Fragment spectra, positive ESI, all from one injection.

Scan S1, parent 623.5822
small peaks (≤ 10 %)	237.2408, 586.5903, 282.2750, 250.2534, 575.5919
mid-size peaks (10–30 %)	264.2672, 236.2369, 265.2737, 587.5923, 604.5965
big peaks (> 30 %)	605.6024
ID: Unassigned. Observed at 513 s.

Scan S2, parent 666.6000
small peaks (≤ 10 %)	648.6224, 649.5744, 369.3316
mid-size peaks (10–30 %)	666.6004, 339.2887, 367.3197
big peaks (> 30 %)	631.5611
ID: C41H80NO5+; most likely C41H76O5 as [M+NH4]+. No structure assigned. Likely class: Glycerolipids. (p = 0.99). Observed at 516 s.
Assigned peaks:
  666.6004 = C41H80NO5+ (precursor)
  631.5611 = C41H75O4+ (H2O + NH3 lost)
  367.3197 = C23H43O3+
  339.2887 = C21H39O3+

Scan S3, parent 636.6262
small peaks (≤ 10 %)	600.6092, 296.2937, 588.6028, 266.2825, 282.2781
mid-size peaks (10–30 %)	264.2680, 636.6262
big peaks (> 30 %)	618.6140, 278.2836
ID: C41H82NO3+; most likely C41H81NO3 as [M+H]+. No structure assigned. (p = 0.99). Observed at 519 s.
Assigned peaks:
  636.6262 = C41H82NO3+ (precursor)
  618.6140 = C41H80NO2+ (H2O lost)
  600.6092 = C41H78NO+ (2 H2O lost)
  296.2937 = C19H38NO+
  278.2836 = C19H36N+
  264.2680 = C18H34N+

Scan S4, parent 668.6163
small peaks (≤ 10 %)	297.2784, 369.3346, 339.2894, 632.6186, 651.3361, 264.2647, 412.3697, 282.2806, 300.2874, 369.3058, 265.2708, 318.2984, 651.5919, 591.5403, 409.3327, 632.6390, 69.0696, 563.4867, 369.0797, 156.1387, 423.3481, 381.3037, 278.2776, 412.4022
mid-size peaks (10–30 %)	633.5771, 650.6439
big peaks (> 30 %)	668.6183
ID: Level 3: DG 18:1_20:0 | C41H78O5 | [M+NH4]+. Observed at 519 s.
Assigned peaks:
  668.6183 = C41H82NO5+ (precursor)
  651.5919 = C41H79O5+ (NH3 lost)
  633.5771 = C41H77O4+ (H2O + NH3 lost)
  369.3346 = C23H45O3+
  339.2894 = C21H39O3+
  318.2984 = C18H40NO3+
  300.2874 = C18H38NO2+
  297.2784 = C19H37O2+
  282.2806 = C18H36NO+

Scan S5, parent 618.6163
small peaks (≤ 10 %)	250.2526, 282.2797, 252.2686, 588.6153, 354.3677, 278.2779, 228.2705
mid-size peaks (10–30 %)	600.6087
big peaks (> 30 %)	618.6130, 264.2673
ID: The ion is C41H80NO2+. (p = 1.00). Observed at 523 s.
Assigned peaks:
  618.6130 = C41H80NO2+ (precursor)
  600.6087 = C41H78NO+ (H2O lost)
  282.2797 = C18H36NO+
  264.2673 = C18H34N+
  252.2686 = C17H34N+
  250.2526 = C17H32N+

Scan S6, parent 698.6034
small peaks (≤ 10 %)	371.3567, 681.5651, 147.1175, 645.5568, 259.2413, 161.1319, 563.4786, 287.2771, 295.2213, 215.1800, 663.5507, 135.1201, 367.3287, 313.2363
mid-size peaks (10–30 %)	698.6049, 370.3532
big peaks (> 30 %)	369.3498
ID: C45H80NO4+; most likely C45H76O4 as [M+NH4]+. No structure assigned. Likely class: Steroids and steroid derivatives. (p = 0.91). Observed at 529 s.
Assigned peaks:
  698.6049 = C45H80NO4+ (precursor)
  369.3498 = C27H45+
  147.1175 = C11H15+

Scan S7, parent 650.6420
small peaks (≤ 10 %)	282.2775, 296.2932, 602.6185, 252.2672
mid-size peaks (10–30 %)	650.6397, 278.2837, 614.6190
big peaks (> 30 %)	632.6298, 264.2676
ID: ceramide; Cer 42:1;O2; C42H83NO3; [M+H]+. Sum composition; the individual chains are not resolved. Observed at 532 s.
Assigned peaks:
  650.6397 = C42H84NO3+ (precursor)
  632.6298 = C42H82NO2+ (H2O lost)
  614.6190 = C42H80NO+ (2 H2O lost)
  282.2775 = C18H36NO+
  278.2837 = C19H36N+
  264.2676 = C18H34N+

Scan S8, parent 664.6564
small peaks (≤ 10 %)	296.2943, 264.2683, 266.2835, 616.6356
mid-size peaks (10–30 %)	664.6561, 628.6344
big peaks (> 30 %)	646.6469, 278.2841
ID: The ion is C43H86NO3+. Likely class: Sphingolipids. (p = 1.00). Observed at 544 s.
Assigned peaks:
  664.6561 = C43H86NO3+ (precursor)
  646.6469 = C43H84NO2+ (H2O lost)
  628.6344 = C43H82NO+ (2 H2O lost)
  296.2943 = C19H38NO+
  278.2841 = C19H36N+
  266.2835 = C18H36N+
  264.2683 = C18H34N+

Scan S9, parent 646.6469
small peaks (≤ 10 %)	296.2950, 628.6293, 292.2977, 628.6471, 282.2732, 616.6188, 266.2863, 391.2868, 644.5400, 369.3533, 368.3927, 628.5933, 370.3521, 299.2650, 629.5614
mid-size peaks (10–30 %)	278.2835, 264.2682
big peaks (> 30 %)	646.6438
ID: The ion is C43H84NO2+. Likely class: Sphingolipids. (p = 0.99). Observed at 546 s.
Assigned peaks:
  646.6438 = C43H84NO2+ (precursor)
  296.2950 = C19H38NO+
  292.2977 = C20H38N+
  278.2835 = C19H36N+
  264.2682 = C18H34N+

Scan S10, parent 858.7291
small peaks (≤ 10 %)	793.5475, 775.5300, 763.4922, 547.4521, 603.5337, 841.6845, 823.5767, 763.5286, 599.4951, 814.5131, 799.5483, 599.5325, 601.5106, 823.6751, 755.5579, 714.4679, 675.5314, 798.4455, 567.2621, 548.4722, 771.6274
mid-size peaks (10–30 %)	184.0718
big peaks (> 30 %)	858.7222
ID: Level 3: PC O-42:1 | C50H100NO7P | [M+H]+. Sum composition; the individual chains are not resolved. Observed at 552 s.
Assigned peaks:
  858.7222 = C50H101NO7P+ (precursor)
  675.5314 = C38H76O7P+ (C12H25N lost)
  547.4521 = C31H64O5P+
  184.0718 = C5H15NO4P+

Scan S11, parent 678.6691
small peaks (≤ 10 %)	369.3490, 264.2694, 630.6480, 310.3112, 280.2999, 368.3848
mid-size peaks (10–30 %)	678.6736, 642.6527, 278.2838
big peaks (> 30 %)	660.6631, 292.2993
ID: C44H88NO3+; most likely C44H87NO3 as [M+H]+. No structure assigned. (p = 0.96). Observed at 557 s.
Assigned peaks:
  678.6736 = C44H88NO3+ (precursor)
  660.6631 = C44H86NO2+ (H2O lost)
  642.6527 = C44H84NO+ (2 H2O lost)
  369.3490 = C27H45+
  292.2993 = C20H38N+
  278.2838 = C19H36N+
  264.2694 = C18H34N+

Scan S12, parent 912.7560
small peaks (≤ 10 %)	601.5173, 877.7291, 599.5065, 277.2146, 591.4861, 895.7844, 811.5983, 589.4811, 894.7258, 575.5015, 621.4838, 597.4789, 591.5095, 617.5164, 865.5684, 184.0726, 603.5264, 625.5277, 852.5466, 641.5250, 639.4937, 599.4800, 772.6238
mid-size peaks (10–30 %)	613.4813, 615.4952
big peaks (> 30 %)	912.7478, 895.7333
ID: Tentative: TG 54:6;O (C57H98O7, [M+NH4]+). Observed at 558 s.
Assigned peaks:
  895.7333 = C57H99O7+ (NH3 lost)
  615.4952 = C39H67O5+
  613.4813 = C39H65O5+
  601.5173 = C39H69O4+
  599.5065 = C39H67O4+
  277.2146 = C18H29O2+

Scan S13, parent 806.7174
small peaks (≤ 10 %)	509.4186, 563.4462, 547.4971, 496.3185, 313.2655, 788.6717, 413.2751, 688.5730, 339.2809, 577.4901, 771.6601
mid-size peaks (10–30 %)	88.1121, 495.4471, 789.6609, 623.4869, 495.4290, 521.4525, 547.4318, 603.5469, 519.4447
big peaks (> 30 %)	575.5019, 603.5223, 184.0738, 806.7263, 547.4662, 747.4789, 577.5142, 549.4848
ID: Level 4: C50H96NO6+. Observed at 560 s.
Assigned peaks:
  806.7263 = C50H96NO6+ (precursor)
  603.5223 = C38H69NO4+•
  577.5142 = C37H69O4+
  575.5019 = C37H67O4+
  549.4848 = C35H65O4+
  521.4525 = C33H61O4+
  509.4186 = C31H57O5+
  184.0738 = C9H12O4+•
  88.1121 = C5H14N+

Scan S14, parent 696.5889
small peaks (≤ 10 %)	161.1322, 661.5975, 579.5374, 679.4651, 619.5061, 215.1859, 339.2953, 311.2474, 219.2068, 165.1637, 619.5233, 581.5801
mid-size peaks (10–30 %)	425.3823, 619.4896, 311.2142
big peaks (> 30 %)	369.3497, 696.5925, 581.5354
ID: The ion is C45H78NO4+. (p = 0.97). Observed at 562 s.
Assigned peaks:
  696.5925 = C45H78NO4+ (precursor)
  619.5061 = C42H67O3+ (C3H11NO lost)
  369.3497 = C27H45+
  161.1322 = C12H17+

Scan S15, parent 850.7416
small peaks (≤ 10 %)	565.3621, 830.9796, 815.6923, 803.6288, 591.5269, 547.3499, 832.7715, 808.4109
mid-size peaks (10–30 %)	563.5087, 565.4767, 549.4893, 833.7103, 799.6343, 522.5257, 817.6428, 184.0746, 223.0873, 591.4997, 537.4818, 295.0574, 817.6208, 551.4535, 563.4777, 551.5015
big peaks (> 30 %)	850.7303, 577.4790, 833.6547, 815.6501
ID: No annotation. Observed at 565 s.

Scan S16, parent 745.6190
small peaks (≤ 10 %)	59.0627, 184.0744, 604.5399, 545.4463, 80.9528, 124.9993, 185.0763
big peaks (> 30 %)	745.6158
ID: Lipid: SM 37:1;O2 (C42H85N2O6P, [M+H]+). Only the total of carbons and double bonds is known. Observed at 567 s.
Assigned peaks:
  745.6158 = C42H86N2O6P+ (precursor)
  604.5399 = C35H75NO4P+ (C7H11NO2 lost)
  545.4463 = C30H62N2O4P+
  124.9993 = C2H6O4P+

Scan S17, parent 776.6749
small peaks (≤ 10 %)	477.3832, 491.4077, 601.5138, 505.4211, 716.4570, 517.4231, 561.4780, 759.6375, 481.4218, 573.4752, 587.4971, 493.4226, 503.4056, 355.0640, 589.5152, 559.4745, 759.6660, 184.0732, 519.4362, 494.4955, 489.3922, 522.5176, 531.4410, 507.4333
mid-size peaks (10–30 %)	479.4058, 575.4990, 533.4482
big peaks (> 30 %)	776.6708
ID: The ion is C48H90NO6+. (p = 0.99). Observed at 570 s.
Assigned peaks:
  776.6708 = C48H90NO6+ (precursor)
  589.5152 = C38H69O4+ (C10H21NO2 lost)
  575.4990 = C37H67O4+
  573.4752 = C36H63NO4+•
  561.4780 = C35H63NO4+•
  559.4745 = C36H63O4+
  531.4410 = C34H59O4+
  522.5176 = C38H66+•
  517.4231 = C33H57O4+
  505.4211 = C32H57O4+
  503.4056 = C32H55O4+
  494.4955 = C32H64NO2+
  493.4226 = C31H57O4+
  491.4077 = C31H55O4+
  489.3922 = C31H53O4+
  481.4218 = C30H57O4+
  479.4058 = C30H55O4+
  477.3832 = C29H51NO4+•
  184.0732 = C9H12O4+•

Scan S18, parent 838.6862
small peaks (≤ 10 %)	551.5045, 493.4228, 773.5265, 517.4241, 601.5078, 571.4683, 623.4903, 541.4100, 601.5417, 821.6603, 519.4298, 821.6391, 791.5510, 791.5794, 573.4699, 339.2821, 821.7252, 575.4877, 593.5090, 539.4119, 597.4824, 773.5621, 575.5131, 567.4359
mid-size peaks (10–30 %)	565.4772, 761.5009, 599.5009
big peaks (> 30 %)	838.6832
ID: Precursor ion composition C53H92NO6+; no structure assigned. Observed at 573 s.
Assigned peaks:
  838.6832 = C53H92NO6+ (precursor)
  821.6603 = C53H89O6+ (NH3 lost)
  623.4903 = C40H65NO4+•
  601.5417 = C36H73O6+
  601.5078 = C38H67NO4+•
  599.5009 = C39H67O4+
  593.5090 = C37H69O5+
  575.4877 = C36H65NO4+•
  571.4683 = C37H63O4+
  551.5045 = C35H67O4+
  541.4100 = C34H55NO4+•
  539.4119 = C35H55O4+
  519.4298 = C32H57NO4+•
  517.4241 = C33H57O4+
  493.4228 = C31H57O4+

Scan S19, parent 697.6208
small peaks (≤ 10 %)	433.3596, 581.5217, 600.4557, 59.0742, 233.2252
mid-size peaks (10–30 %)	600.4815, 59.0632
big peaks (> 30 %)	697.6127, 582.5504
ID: Unassigned. Observed at 575 s.

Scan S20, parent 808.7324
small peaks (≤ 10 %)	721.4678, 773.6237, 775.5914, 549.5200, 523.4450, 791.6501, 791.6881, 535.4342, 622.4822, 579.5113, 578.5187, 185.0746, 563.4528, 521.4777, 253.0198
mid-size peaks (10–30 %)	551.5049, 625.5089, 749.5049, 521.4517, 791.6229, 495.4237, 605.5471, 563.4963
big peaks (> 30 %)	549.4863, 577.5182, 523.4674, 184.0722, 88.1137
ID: The ion is best explained as C50H98NO6+. Observed at 576 s.
Assigned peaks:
  605.5471 = C39H73O4+
  577.5182 = C37H69O4+
  551.5049 = C35H67O4+
  549.5200 = C36H69O3+
  549.4863 = C35H65O4+
  184.0722 = C9H12O4+•

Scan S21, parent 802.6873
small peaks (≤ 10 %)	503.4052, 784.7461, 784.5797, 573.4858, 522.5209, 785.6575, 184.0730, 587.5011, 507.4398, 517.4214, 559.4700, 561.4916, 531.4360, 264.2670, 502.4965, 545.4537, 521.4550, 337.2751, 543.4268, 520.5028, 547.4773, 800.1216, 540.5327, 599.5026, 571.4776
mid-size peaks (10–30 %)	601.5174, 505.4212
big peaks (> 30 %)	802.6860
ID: [M+NH4]+ of TG 47:4, C50H88O6 (rule-based lipid annotation). Observed at 577 s.
Assigned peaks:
  802.6860 = C50H92NO6+ (precursor)
  601.5174 = C39H69O4+
  599.5026 = C39H67O4+
  587.5011 = C38H67O4+
  573.4858 = C37H65O4+
  559.4700 = C36H63O4+
  545.4537 = C35H61O4+
  540.5327 = C34H70NO3+
  522.5209 = C34H68NO2+
  521.4550 = C33H61O4+
  517.4214 = C33H57O4+
  507.4398 = C32H59O4+
  505.4212 = C32H57O4+
  503.4052 = C32H55O4+
  502.4965 = C34H64NO+
  337.2751 = C21H37O3+
  264.2670 = C18H34N+

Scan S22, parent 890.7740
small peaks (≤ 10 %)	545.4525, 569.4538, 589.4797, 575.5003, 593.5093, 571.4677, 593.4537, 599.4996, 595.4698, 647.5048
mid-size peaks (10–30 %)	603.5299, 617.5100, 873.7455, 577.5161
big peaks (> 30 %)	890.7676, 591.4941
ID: Formula only (level 4): ion C55H104NO7+; adduct uncertain. Observed at 579 s.
Assigned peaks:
  617.5100 = C39H69O5+
  603.5299 = C39H71O4+
  593.5093 = C37H69O5+
  591.4941 = C37H67O5+
  589.4797 = C37H65O5+
  577.5161 = C37H69O4+
  575.5003 = C37H67O4+
  545.4525 = C35H61O4+

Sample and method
Source: Homo sapiens
Clinical group: metabolic syndrome
Time: visit 1
Material: plasma
Data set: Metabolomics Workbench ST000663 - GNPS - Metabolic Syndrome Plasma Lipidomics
